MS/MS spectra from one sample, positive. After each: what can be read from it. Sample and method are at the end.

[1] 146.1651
55.935;0.023,58.066;0.047 = C3H8N+,68.983;0.011,72.081;1.000 = C4H10N+ (piece *CCCCN),73.085;0.021,75.092;0.079 = C3H11N2+,82.014;0.023,84.081;0.108,86.993;0.033,88.969;0.028,100.024;0.095,105.003;0.066,110.008;0.047,112.112;0.277,118.035;0.094,119.030;0.011,122.019;0.029,123.014;0.010,123.965;0.028,128.019;0.313,128.951;0.142,129.021;0.033,129.139;0.121 = C7H17N2+,130.086;0.022,136.046;0.034,146.165;0.091 = C7H20N3+ precursor
Assignment: spermidine, NCCCCNCCCN; C7H19N3, [M+H]+. No standard was run. Likely class: Organonitrogen compounds. It comes off at 13 s.
Possible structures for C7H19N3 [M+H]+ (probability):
spermidine, NCCCCNCCCN: 93%
none of these: 7%

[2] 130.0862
56.050;0.014,70.065;0.043 = C4H8N+,84.044;0.153 = C4H6NO+,84.081;1.000 = C5H10N+,85.084;0.029,102.022;0.015,107.001;0.012,112.112;0.044,130.086;0.371 = C6H12NO2+ precursor
Assignment: Composition C6H12NO2+; not identified further. Likely class: Carboxylic acids and derivatives. It comes off at 14 s.

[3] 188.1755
58.065;0.119 = C3H8N+,60.081;0.104 = C3H10N+,70.065;0.080 = C4H8N+,72.045;0.024 = C3H6NO+,72.081;1.000 = C4H10N+ (piece *CCCCN),74.071;0.025,84.081;0.654 = C5H10N+,95.060;0.027,97.028;0.031,100.076;0.859 = C5H10NO+ (piece *CCCNC(C)=O),112.112;0.102 = C7H14N+,114.066;0.084,114.091;0.320 = C6H12NO+,116.071;0.069,117.102;0.155 = C5H13N2O+ (piece *NCCCNC(C)=O),119.019;0.037,120.003;0.115,126.091;0.036,127.123;0.039 = C7H15N2+,128.070;0.037,129.003;0.032,129.102;0.291 = C6H13N2O+ (piece *CNCCCNC(C)=O),130.086;0.440,131.118;0.070 = C6H15N2O+ (piece *CNCCCNC(C)=O),142.086;0.084,144.113;0.029,147.014;0.124,147.113;0.040,166.002;0.084,170.063;0.032,170.118;0.034,171.149;0.752 = C9H19N2O+,172.108;0.025,172.153;0.023,184.012;0.292,188.176;0.726 = C9H22N3O+ precursor
Assignment: Neutral formula C9H21N3O ([M+H]+); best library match N1-Acetylspermidine, SMILES C(CCCN)NCCCNC(C)=O. Belongs to Carboximidic acids and derivatives. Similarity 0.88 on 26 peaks. It comes off at 15 s.

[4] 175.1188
60.056;0.652,62.982;0.016,70.065;1.000 = C4H8N+,71.049;0.017 = C4H7O+,71.069;0.032,72.081;0.047 = C4H10N+,83.060;0.021,84.044;0.058,84.081;0.049,86.060;0.060,86.993;0.036,87.044;0.036,98.060;0.070 = C5H8NO+,111.055;0.040,112.076;0.064,112.087;0.081 = C5H10N3+,113.071;0.057 = C5H9N2O+,114.103;0.016 = C5H12N3+,115.086;0.050 = C5H11N2O+,116.070;0.631 = C5H10NO2+,117.055;0.018,117.074;0.017,129.066;0.027,130.050;0.047,130.086;0.029,130.097;0.230 = C5H12N3O+,132.021;0.028,134.019;0.129,140.070;0.036,157.061;0.047,157.108;0.036 = C6H13N4O+,158.030;0.027,158.081;0.117,158.092;0.168 = C6H12N3O2+,159.076;0.046,175.119;0.600 = C6H15N4O2+ precursor
Assignment: Formula C6H14N4O2, ion [M+H]+. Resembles Arginine (N=C(N)NCCCC(N)C(=O)O) but not peak for peak; possibly an isomer. Belongs to Organic acids and derivatives > Carboxylic acids and derivatives. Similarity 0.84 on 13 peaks. It comes off at 15 s.

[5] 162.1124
57.034;0.006,60.081;0.239 = C3H10N+,61.085;0.005,84.044;0.007,85.028;0.070 = C4H5O2+,101.060;0.008,102.063;0.005,102.091;0.079 = C5H12NO+,103.039;0.306 = C4H7O3+,104.042;0.007,126.091;0.006,162.112;1.000 = C7H16NO3+ precursor
Assignment: Composition C7H16NO3+; not identified further. It comes off at 16 s.

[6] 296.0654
60.081;0.014,84.081;0.028,86.097;0.162 = C5H12N+,104.107;1.000 = C5H14NO+ choline,105.110;0.025,160.034;0.013,169.986;0.017,236.992;0.273 = C5H11KO6P+ (piece *CCOP(=O)([O-])OCC(O)CO),249.039;0.015,296.065;0.237 = C8H20KNO6P+ precursor
Assignment: Glycero-3-phosphocholine, C[N+](C)(C)CCOP(=O)([O-])OCC(O)CO; C8H20NO6P, [M+K]+. No standard was run. It comes off at 16 s.
Possible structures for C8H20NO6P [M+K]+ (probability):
Glycero-3-phosphocholine, C[N+](C)(C)CCOP(=O)([O-])OCC(O)CO: 95%
none of these: 5%

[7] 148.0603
56.050;0.026 = C3H6N+,60.081;0.065,61.085;0.011,84.044;1.000 = C4H6NO+,84.081;0.133,85.028;0.021 = C4H5O2+,85.048;0.021,85.084;0.012,87.044;0.022,88.039;0.032,88.047;0.023,102.055;0.275 = C4H8NO2+,130.029;0.011,130.050;0.205 = C5H8NO3+,130.086;0.051,148.060;0.053 = C5H10NO4+ precursor
Assignment: glutamic acid, C5H9NO4, [M+H]+, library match (level 2). SMILES C(N)(CCC(=O)O)C(=O)O. Belongs to Carboxylic acids and derivatives. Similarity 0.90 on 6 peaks. It comes off at 18 s.

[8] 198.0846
60.081;0.013,70.065;0.022,74.097;0.012,81.033;0.015,84.081;0.019,84.960;0.012,86.096;0.114,104.108;0.013,108.044;0.019,110.071;0.135,112.050;0.024,126.055;0.023,128.107;0.047,135.091;0.014,137.069;0.051 = C5H10N2NaO+,137.107;0.023,138.052;0.652 = C5H9NNaO2+,139.015;0.157,139.056;0.019,152.069;0.057,152.082;0.125,153.063;0.765 = C5H10N2NaO2+,154.050;0.045,155.079;0.182 = C5H12N2NaO2+,156.077;0.076,156.975;0.028,171.025;0.019,174.984;0.016,179.990;0.103,180.063;0.022,180.077;0.026,181.058;0.403 = C6H10N2NaO3+,182.061;0.015,184.013;0.012,189.035;0.020,198.087;1.000 = C6H13N3NaO3+ precursor
Assignment: C6H13N3O3, [M+Na]+: Citrulline or an isomer (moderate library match). NC(=O)NCCCC(N)C(=O)O. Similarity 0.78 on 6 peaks. It comes off at 18 s.

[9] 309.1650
61.089;0.033,70.066;0.062,81.034;0.161 = C5H5O+,82.065;0.072 = C5H8N+,84.081;1.000 = C5H10N+,85.084;0.036,86.097;0.040 = C5H12N+,96.044;0.039 = C5H6NO+,98.097;0.037 = C6H12N+,110.060;0.079 = C6H8NO+,110.072;0.058,111.044;0.048 = C6H7O2+,112.113;0.050,114.055;0.040,128.071;0.740 = C6H10NO2+,130.086;0.676 = C6H12NO2+,138.056;0.040,142.087;0.050,147.114;0.062 = C6H15N2O2+,180.102;0.059 = C10H14NO2+,193.003;0.052,210.053;0.034,211.949;0.038,225.123;0.763 = C11H17N2O3+,226.017;0.050,265.163;0.043,273.144;0.374 = C12H21N2O5+,274.036;0.040,291.155;0.138 = C12H23N2O6+,292.104;0.040,292.137;0.039,309.167;0.250 = C12H25N2O7+ precursor
Assignment: Level 3: C12H24N2O7 | [M+H]+ | fructosyl-lysine or isomer | NC(CCCCNCC(=O)C(O)C(O)C(O)CO)C(=O)O. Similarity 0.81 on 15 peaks. It comes off at 19 s.

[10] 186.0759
56.050;0.050 = C3H6N+,60.045;0.149 = C2H6NO+,70.065;0.272 = C4H8N+,72.081;0.092 = C4H10N+,80.049;0.072 = C5H6N+,81.034;0.083 = C5H5O+,82.065;0.069 = C5H8N+,84.045;0.162 = C4H6NO+,84.081;0.371 = C5H10N+,86.060;0.056 = C4H8NO+,86.096;0.059 = C5H12N+,96.044;0.242 = C5H6NO+,97.029;0.096 = C5H5O2+,98.060;0.294 = C5H8NO+,109.028;0.086 = C6H5O2+,114.055;0.068 = C5H8NO2+,114.066;0.159,114.091;0.104 = C6H12NO+,122.060;0.144 = C7H8NO+,126.055;0.493 = C6H8NO2+,126.091;0.103,127.039;0.065 = C6H7O3+,128.070;0.141 = C6H10NO2+,138.055;1.000 = C7H8NO2+,139.058;0.087,140.001;0.064,140.071;0.298 = C7H10NO2+,140.082;0.101,140.107;0.213,141.102;0.066,144.065;0.735 = C6H10NO3+,158.012;0.071,167.118;0.076,168.065;0.225 = C8H10NO3+,168.102;0.165,186.076;0.466 = C8H12NO4+ precursor
Assignment: Composition C8H12NO4+; not identified further. It comes off at 20 s.

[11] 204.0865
60.045;0.101 = C2H6NO+,60.081;0.210 = C3H10N+,70.065;0.679 = C4H8N+,71.049;0.231 = C4H7O+,71.061;0.268,72.081;0.157 = C4H10N+,84.044;0.741 = C4H6NO+,84.081;0.578 = C5H10N+,85.028;1.000 = C4H5O2+,87.044;0.286 = C4H7O2+,88.087;0.479,96.044;0.164 = C5H6NO+,98.060;0.183 = C5H8NO+,100.076;0.337 = C5H10NO+,101.060;0.110 = C5H9O2+,112.112;0.231,116.071;0.564 = C5H10NO2+,118.086;0.101 = C5H12NO2+,126.055;0.949 = C6H8NO2+,126.091;0.151 = C7H12NO+,129.138;0.227,130.086;0.183 = C6H12NO2+,134.081;0.293 = C5H12NO3+,138.055;0.455 = C7H8NO2+,140.071;0.168 = C7H10NO2+,140.107;0.158,144.066;0.421 = C6H10NO3+,144.102;0.366,145.050;0.191 = C6H9O4+,158.081;0.335 = C7H12NO3+,158.129;0.731,168.065;0.121 = C8H10NO3+,186.058;0.157,186.076;0.309 = C8H12NO4+,186.112;0.224,204.087;0.162 = C8H14NO5+ precursor
Assignment: Composition C8H14NO5+; not identified further. It comes off at 21 s.

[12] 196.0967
55.055;0.313 = C4H7+,59.050;0.055 = C3H7O+,83.049;0.144 = C5H7O+,96.044;1.000 = C5H6NO+,97.048;0.030,101.060;0.617 = C5H9O2+,102.063;0.020,196.097;0.651 = C10H14NO3+ precursor
Assignment: Composition C10H14NO3+; not identified further. It comes off at 22 s.

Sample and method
Sample origin: Rattus
Instrument: Q Exactive
Preparation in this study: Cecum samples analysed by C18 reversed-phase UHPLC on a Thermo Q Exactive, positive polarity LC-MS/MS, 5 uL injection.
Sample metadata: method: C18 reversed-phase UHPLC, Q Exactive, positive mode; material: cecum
Study: SEED - Rat Cecum
Tags: SEED, CMI, rat, cecum
Repository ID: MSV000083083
